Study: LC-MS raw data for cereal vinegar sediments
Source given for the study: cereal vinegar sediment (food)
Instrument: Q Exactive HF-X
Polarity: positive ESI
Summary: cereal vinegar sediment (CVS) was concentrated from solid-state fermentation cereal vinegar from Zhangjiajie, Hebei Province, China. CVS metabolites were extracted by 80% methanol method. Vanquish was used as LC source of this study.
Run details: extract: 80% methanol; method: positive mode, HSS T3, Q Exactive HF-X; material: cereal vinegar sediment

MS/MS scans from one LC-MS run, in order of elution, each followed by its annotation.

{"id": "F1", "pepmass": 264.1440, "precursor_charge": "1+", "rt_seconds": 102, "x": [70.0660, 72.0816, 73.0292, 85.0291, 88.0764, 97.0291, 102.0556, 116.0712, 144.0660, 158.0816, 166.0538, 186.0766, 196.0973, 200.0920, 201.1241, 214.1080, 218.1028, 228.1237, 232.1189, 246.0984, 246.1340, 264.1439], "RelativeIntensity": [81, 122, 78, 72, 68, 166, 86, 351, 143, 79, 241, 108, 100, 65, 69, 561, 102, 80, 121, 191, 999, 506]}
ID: Ion formula C11H22NO6+; adduct and structure open.

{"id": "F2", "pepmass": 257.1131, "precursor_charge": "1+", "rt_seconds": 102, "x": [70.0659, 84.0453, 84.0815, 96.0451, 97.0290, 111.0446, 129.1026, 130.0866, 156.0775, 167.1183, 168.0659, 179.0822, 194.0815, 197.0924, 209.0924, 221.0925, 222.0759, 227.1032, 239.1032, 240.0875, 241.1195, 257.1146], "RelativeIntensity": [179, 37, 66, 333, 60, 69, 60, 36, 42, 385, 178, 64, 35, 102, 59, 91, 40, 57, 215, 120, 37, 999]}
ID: Fragments: 167.1183 C9H15N2O+, 96.0451 C5H6NO+. Ion formula C11H17N2O5+; adduct and structure open.

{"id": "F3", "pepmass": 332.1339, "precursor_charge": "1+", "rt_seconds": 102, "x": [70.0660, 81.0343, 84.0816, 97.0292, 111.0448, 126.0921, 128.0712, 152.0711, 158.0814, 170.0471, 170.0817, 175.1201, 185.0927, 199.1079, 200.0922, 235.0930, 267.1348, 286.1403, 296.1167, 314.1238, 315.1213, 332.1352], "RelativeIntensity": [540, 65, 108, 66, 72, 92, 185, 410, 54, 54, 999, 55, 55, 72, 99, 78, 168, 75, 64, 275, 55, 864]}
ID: Ion formula C14H22NO8+; adduct and structure open.

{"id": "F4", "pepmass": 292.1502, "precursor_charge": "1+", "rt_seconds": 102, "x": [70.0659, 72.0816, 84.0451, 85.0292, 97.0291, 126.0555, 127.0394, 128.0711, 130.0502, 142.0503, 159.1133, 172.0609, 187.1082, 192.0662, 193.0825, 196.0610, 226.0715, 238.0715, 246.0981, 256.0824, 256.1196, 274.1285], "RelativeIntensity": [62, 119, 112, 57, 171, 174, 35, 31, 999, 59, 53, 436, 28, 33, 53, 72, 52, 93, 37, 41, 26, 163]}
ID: Ion formula C11H22N3O6+; adduct and structure open. Another ion of the same compound would help confirm this.

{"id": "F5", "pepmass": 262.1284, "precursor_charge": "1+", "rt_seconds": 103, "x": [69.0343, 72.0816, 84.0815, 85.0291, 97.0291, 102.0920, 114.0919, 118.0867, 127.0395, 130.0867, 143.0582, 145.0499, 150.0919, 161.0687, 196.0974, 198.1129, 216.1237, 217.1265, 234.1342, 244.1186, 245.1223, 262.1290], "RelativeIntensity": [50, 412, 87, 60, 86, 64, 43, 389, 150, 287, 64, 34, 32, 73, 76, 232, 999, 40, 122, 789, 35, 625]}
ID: Ion formula C11H20NO6+; adduct and structure open. Class: Carboxylic acids and derivatives.

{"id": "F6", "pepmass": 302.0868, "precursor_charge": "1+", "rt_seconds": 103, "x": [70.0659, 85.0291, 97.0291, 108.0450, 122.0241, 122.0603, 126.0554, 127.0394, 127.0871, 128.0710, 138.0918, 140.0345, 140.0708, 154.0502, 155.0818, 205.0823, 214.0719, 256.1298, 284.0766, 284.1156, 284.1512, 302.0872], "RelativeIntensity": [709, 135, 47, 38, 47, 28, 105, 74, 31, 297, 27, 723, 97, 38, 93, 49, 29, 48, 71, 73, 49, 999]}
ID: Ion formula C12H16NO8+; adduct and structure open.

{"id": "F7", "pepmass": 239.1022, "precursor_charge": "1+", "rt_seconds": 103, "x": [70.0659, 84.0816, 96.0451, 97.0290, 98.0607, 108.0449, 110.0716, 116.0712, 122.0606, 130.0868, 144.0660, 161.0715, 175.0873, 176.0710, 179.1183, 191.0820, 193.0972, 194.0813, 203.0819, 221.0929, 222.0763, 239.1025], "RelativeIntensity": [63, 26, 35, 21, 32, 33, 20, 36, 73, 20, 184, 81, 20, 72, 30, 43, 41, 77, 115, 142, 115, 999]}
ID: Assigned ions: 221.0929 C11H13N2O3+, 144.0660 C6H10NO3+. Ion formula C11H15N2O4+; adduct and structure open. Class: Carboxylic acids and derivatives.

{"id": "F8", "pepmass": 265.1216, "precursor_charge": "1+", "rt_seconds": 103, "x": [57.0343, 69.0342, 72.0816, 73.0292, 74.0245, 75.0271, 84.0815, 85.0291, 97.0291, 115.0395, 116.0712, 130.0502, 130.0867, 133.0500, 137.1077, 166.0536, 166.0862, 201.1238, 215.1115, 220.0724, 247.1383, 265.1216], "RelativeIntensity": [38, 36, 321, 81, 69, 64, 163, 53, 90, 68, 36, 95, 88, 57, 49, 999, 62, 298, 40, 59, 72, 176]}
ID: Likely formula C10H20N2O4S ([M+H]+, ion C10H21N2O4S+). Class: Carboxylic acids and derivatives.
Chance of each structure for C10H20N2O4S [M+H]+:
- 0.34 CC(C)C(N)C(=O)NC(CC[S+](C)[O-])C(=O)O
- 0.66 something else

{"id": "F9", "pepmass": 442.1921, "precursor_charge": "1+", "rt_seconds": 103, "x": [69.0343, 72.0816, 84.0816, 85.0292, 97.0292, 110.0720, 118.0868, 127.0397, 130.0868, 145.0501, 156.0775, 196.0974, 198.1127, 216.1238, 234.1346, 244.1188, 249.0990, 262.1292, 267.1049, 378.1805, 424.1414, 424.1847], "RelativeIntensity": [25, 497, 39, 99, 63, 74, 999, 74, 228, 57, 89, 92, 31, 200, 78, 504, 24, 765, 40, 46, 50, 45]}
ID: Fragment formulas: 262.1292 C11H20NO6+, 244.1188 C11H18NO5+, 216.1238 C10H18NO4+, 130.0868 C6H12NO2+, 118.0868 C5H12NO2+, 72.0816 C4H10N+. Ion formula C17H32NO12+; adduct and structure open.

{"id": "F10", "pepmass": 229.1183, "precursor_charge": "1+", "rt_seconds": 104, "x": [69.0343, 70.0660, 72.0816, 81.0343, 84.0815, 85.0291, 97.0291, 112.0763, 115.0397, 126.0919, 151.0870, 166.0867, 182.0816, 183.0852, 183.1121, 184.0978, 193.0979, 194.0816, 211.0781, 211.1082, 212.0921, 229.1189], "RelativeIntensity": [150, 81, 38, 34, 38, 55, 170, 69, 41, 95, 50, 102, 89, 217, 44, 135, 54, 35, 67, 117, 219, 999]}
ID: Assigned ions: 212.0921 C10H14NO4+, 97.0291 C5H5O2+. Ion formula C10H17N2O4+; adduct and structure open.

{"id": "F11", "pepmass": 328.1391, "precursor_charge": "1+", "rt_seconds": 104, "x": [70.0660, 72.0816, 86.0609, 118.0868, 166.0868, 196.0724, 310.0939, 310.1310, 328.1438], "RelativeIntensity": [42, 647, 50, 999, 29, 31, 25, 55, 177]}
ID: Peaks explained: 118.0868 C5H12NO2+, 72.0816 C4H10N+. Ion formula C15H22NO7+; adduct and structure open.

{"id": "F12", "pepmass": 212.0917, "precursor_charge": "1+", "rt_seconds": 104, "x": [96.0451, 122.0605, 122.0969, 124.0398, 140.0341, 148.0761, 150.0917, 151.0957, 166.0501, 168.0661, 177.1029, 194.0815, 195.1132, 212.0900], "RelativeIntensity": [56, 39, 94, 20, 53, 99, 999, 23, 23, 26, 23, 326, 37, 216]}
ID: Assigned ions: 194.0815 C10H12NO3+, 150.0917 C9H12NO+. Ion formula C10H14NO4+; adduct and structure open.
